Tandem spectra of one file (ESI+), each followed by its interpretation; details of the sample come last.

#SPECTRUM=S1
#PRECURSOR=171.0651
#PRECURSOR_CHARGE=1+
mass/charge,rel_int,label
56.9653,52,
65.0390,41,C5H5+
72.0447,64,
83.0494,70,C5H7O+
89.0711,92,
97.0649,166,C6H9O+
111.0442,553,C6H7O2+
125.0598,212,C7H9O2+
126.0549,41,
130.9666,60,
131.0017,61,
139.0390,1000,C7H7O3+
140.0422,79,
148.9772,151,
149.0123,170,
153.0549,49,C8H9O3+
167.0228,52,
171.0652,129,precursor
Assignment: Likely formula C8H10O4 ([M+H]+, ion C8H11O4+). It comes off at 1.0 min.

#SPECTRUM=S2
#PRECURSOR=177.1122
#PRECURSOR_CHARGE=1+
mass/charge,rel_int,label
89.0598,1000,C4H9O2+
90.0631,46,
119.0492,84,
131.0016,67,
133.0860,57,
149.0123,201,
167.0229,45,
177.1123,135,precursor
Assignment: Ion formula C8H17O4+; adduct and structure open. It comes off at 1.0 min.

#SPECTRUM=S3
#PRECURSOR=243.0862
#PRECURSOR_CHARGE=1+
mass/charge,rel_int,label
57.0705,53,C4H9+
61.0289,80,C2H5O2+
81.0702,58,C6H9+
85.0651,60,C5H9O+
95.0495,70,C6H7O+
102.0915,213,
109.0649,74,C7H9O+
121.0650,79,C8H9O+
123.0442,134,C7H7O2+
123.1169,99,
133.0283,77,C8H5O2+
137.0598,135,C8H9O2+
140.0469,597,C7H8O3+•
155.0705,1000,C8H11O3+
156.0736,104,
165.0549,201,C9H9O3+
179.0708,105,C10H11O3+
180.0417,82,
181.0497,586,C9H9O4+
182.0530,72,
193.0498,281,C10H9O4+
193.1388,268,
195.0652,118,C10H11O4+
197.0807,94,C10H13O4+
202.1072,109,
207.0655,261,C11H11O4+
225.0763,180,C11H13O5+
243.0862,156,precursor
Assignment: Likely formula C11H14O6 ([M+H]+, ion C11H15O6+). Likely class: Organooxygen compounds. It comes off at 1.3 min.
Chance of each structure for C11H14O6 [M+H]+: 2,3-dihydroxy-1-(4-hydroxy-3,5-dimethoxyphenyl)propan-1-one, COc1cc(C(=O)C(O)CO)cc(OC)c1O: 48%; methyl 2-hydroxy-2-(4-hydroxy-3,5-dimethoxyphenyl)acetate, COC(=O)C(O)c1cc(OC)c(O)c(OC)c1: 4%; none of these: 48%

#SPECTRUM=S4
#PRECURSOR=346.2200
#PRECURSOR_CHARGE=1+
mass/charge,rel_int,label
62.0605,56,C2H8NO+
81.0702,61,C6H9+
89.0599,42,C4H9O2+
102.0915,1000,C5H12NO+
103.0944,48,
123.1170,193,C9H15+
128.1071,41,C7H14NO+
346.2229,466,precursor
Assignment: Likely formula C17H31NO6 ([M+H]+, ion C17H32NO6+). It comes off at 1.3 min.
Chance of each structure for C17H31NO6 [M+H]+: CC1(C)CC(OC(=O)CCC(=O)OCCO)CC(C)(C)N1CCO (in silico): 16%; CC1(C)CC(OCCOC(=O)CCC(=O)O)CC(C)(C)N1CCO (in silico): 5%; none of these: 79%

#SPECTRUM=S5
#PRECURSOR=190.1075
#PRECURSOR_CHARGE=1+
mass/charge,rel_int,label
81.0702,145,C6H9+
93.0700,52,C7H9+
109.0649,144,C7H9O+
111.0442,84,C6H7O2+
127.0755,160,C7H11O2+
137.0599,899,C8H9O2+
138.0632,70,
139.9822,54,
147.1171,90,
155.0705,377,C8H11O3+
156.0738,41,
167.9771,114,
171.1169,40,
173.0811,1000,C8H13O4+
174.0846,93,
Assignment: Likely formula C8H12O4 ([M+NH4]+, ion C8H16NO4+). It comes off at 1.3 min.

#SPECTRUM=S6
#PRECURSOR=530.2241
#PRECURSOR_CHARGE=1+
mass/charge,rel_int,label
137.0599,790,C8H9O2+
138.0634,41,
167.0704,1000,C9H11O3+
168.0737,107,
303.1222,87,C17H19O5+
Assignment: Likely formula C24H32O12 ([M+NH4]+, ion C24H36NO12+). It comes off at 1.3 min.

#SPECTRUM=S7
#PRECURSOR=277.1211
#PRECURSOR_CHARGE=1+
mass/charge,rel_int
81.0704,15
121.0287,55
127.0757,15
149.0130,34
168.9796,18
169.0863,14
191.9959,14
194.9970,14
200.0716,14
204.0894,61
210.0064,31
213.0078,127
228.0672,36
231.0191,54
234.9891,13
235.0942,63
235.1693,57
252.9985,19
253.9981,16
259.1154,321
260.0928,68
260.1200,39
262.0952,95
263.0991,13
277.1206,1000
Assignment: Unassigned. It comes off at 1.4 min.

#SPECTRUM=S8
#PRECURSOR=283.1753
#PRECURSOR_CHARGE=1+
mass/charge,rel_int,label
71.0495,254,
73.0288,269,
87.0442,82,C4H7O2+
89.0599,1000,C4H9O2+
115.0755,764,
116.0788,49,
133.0860,667,
151.0967,135,C6H15O4+
159.1018,90,
177.1123,92,C8H17O4+
195.1227,54,C8H19O5+
239.1491,583,C10H23O6+
283.1761,50,precursor
Assignment: Tentative: Hexaethylene glycol (C12H26O7, [M+H]+), OCCOCCOCCOCCOCCOCCO, or a close isomer. Compound class: Organooxygen compounds. It comes off at 1.4 min.

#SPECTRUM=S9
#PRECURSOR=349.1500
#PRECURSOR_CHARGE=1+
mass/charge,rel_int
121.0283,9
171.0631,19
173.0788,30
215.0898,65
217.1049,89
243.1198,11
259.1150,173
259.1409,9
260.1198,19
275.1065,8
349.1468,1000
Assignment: Not annotated. It comes off at 1.4 min.

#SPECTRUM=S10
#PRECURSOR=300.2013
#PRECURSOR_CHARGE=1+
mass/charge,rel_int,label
71.0495,271,C4H7O+
73.0288,191,C3H5O2+
87.0443,101,C4H7O2+
89.0599,523,C4H9O2+
107.0704,45,C4H11O3+
115.0755,1000,C6H11O2+
116.0787,67,
133.0860,286,
151.0967,105,C6H15O4+
159.1019,206,C8H15O3+
177.1124,58,
283.1750,285,C12H27O7+
284.1783,44,
Assignment: Likely formula C12H26O7 ([M+NH4]+, ion C12H30NO7+). It comes off at 1.4 min.
Chance of each structure for C12H26O7 [M+NH4]+: Hexaethylene glycol, OCCOCCOCCOCCOCCOCCO: 14%; none of these: 86%

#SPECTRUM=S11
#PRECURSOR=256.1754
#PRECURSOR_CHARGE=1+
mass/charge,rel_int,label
89.0598,1000,C4H9O2+ (piece *CCOCCO)
90.0631,43,
133.0860,617,
134.0893,50,
151.0966,58,C6H15O4+ (piece *OCCOCCOCCO)
177.1123,85,C8H17O4+ (piece *CCOCCOCCOCCO)
195.1229,40,C8H19O5+ (piece *OCCOCCOCCOCCO)
239.1490,638,C10H23O6+
240.1525,80,
Assignment: pentaethylene glycol, OCCOCCOCCOCCOCCO; C10H22O6, [M+NH4]+. No standard was run. Likely class: Organooxygen compounds. It comes off at 1.5 min.
Chance of each structure for C10H22O6 [M+NH4]+: pentaethylene glycol, OCCOCCOCCOCCOCCO: 91%; none of these: 9%

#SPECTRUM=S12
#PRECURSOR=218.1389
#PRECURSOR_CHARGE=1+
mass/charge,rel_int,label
99.0441,276,C5H7O2+
123.0804,59,C8H11O+
127.0754,65,C7H11O2+
137.0961,54,C9H13O+
141.0910,42,C8H13O2+
149.0123,48,
155.1068,117,C9H15O2+
165.0912,221,C10H13O2+
183.1017,1000,C10H15O3+
184.1050,125,
Assignment: Likely formula C10H16O4 ([M+NH4]+, ion C10H20NO4+). It comes off at 1.5 min.
Chance of each structure for C10H16O4 [M+NH4]+: 6,9-dioxo-decanoic acid, CC(=O)CCC(=O)CCCCC(=O)O: 18%; none of these: 82%

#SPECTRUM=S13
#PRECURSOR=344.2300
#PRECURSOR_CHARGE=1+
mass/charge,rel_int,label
71.0495,105,C4H7O+
73.0287,140,C3H5O2+
87.0442,78,C4H7O2+
89.0598,1000,C4H9O2+ (piece *CCOCCO)
90.0631,49,
115.0754,558,C6H11O2+
133.0859,660,
134.0892,54,
159.1017,48,C8H15O3+
177.1122,159,C8H17O4+ (piece *CCOCCOCCOCCO)
195.1227,125,C8H19O5+ (piece *OCCOCCOCCOCCO)
239.1490,68,C10H23O6+ (piece *OCCOCCOCCOCCOCCO)
283.1748,190,C12H27O7+ (piece *OCCOCCOCCOCCOCCOCCO)
327.2011,206,C14H31O8+
Assignment: heptaethylene glycol, OCCOCCOCCOCCOCCOCCOCCO; C14H30O8, [M+NH4]+. No standard was run. Likely class: Organooxygen compounds. It comes off at 1.6 min.
Chance of each structure for C14H30O8 [M+NH4]+: heptaethylene glycol, OCCOCCOCCOCCOCCOCCOCCO: 92%; none of these: 8%

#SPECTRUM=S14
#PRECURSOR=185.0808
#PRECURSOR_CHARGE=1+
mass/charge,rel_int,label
110.0363,52,
125.0598,374,C7H9O2+
153.0547,1000,C8H9O3+
154.0625,278,C8H10O3+•
170.0574,79,
185.0809,402,precursor
Assignment: Level 2: 3,4,5-Trimethoxyphenol | C9H12O4 | [M+H]+ | COc1cc(O)cc(OC)c1OC. Belongs to Benzenoids / Phenols. It comes off at 1.6 min.

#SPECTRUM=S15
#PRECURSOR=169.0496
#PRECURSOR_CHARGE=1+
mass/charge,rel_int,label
81.0337,56,C5H5O+
109.0285,328,C6H5O2+
126.0312,183,C6H6O3+•
141.0546,1000,C7H9O3+
142.0580,85,
154.0261,50,
169.0496,622,precursor
Assignment: Likely formula C8H8O4 ([M+H]+, ion C8H9O4+). It comes off at 1.6 min.
Chance of each structure for C8H8O4 [M+H]+: 2,6-Dimethoxyquinone, COC1=CC(=O)C=C(OC)C1=O: 30%; 2,5-Dimethoxy-1,4-benzoquinone, COC1=CC(=O)C(OC)=CC1=O: 17%; 4,5-dimethoxycyclohexa-3,5-diene-1,2-dione, COC1=CC(=O)C(=O)C=C1OC: 9%; 3,5-dimethoxycyclohexa-3,5-diene-1,2-dione, COC1=CC(=O)C(=O)C(OC)=C1: 5%; none of these: 39%

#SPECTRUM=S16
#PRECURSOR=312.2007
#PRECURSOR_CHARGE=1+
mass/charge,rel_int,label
57.0340,101,C3H5O+
59.0496,46,C3H7O+
73.0287,75,C3H5O2+
83.0493,94,C5H7O+
87.0442,107,C4H7O2+
89.0598,1000,C4H9O2+
90.0631,43,
101.0598,311,C5H9O2+
119.0704,68,C5H11O3+
133.0860,772,
134.0894,49,
145.0860,103,C7H13O3+
177.1122,138,C8H17O4+
195.1227,322,C8H19O5+
239.1490,110,C10H23O6+
251.1388,42,
277.1641,53,C13H25O6+
295.1747,505,C13H27O7+
296.1781,84,
312.2035,64,precursor
Assignment: Likely formula C13H26O7 ([M+NH4]+, ion C13H30NO7+). It comes off at 1.7 min.
Chance of each structure for C13H26O7 [M+NH4]+: CCOC(=O)CCOCCOCCOCCOCCO: 41%; 1,4,7,10,13,16-hexaoxacyclooctadec-2-ylmethanol, OCC1COCCOCCOCCOCCOCCO1: 5%; O=CCCOCCOCCOCCOCCOCCO (in silico): 3%; none of these: 51%

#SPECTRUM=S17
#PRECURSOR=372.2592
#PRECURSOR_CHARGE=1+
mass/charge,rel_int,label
89.0598,1000,C4H9O2+
133.0860,790,
134.0893,62,
177.1123,218,C8H17O4+
221.1387,43,
327.2012,500,C14H31O8+
328.2045,86,
372.2596,64,precursor
Assignment: Likely formula C16H34O8 ([M+NH4]+, ion C16H38NO8+). Likely class: Organooxygen compounds. It comes off at 1.7 min.
Chance of each structure for C16H34O8 [M+NH4]+: CCOCCOCCOCCOCCOCCOCCOCCO: 20%; none of these: 80%

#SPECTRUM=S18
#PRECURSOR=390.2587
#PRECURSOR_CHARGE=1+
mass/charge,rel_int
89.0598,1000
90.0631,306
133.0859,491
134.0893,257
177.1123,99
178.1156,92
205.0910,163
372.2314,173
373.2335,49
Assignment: No confident match or formula. It comes off at 1.8 min.

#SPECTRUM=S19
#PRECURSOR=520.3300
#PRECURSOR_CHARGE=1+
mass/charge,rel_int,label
87.0442,83,C4H7O2+
89.0598,1000,C4H9O2+ (piece *CCOCCO)
90.0631,42,
115.0754,59,
133.0859,621,
134.0893,42,
177.1122,164,C8H17O4+ (piece *CCOCCOCCOCCO)
459.2799,63,
Assignment: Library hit: undecaethylene glycol; C22H46O12; [M+NH4]+; OCCOCCOCCOCCOCCOCCOCCOCCOCCOCCOCCO. Belongs to Organic oxygen compounds > Organooxygen compounds. It comes off at 2.0 min.

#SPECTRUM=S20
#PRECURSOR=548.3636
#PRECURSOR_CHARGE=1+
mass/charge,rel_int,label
87.0442,86,C4H7O2+
89.0598,1000,C4H9O2+
133.0859,657,
177.1122,188,C8H17O4+
503.3061,49,C22H47O12+
Assignment: Likely formula C24H50O12 ([M+NH4]+, ion C24H54NO12+). Likely class: Organooxygen compounds. It comes off at 2.0 min.
Chance of each structure for C24H50O12 [M+NH4]+: CCOCCOCCOCCOCCOCCOCCOCCOCCOCCOCCOCCO (in silico): 13%; none of these: 87%

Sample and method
Species: Homo sapiens
Mass spectrometer: Q Exactive
Study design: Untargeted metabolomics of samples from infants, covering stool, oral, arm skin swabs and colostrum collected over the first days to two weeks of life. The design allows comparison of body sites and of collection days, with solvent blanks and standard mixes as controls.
Extract: ethanol-water (9:1)
Time: day 7
Material: feces
Method: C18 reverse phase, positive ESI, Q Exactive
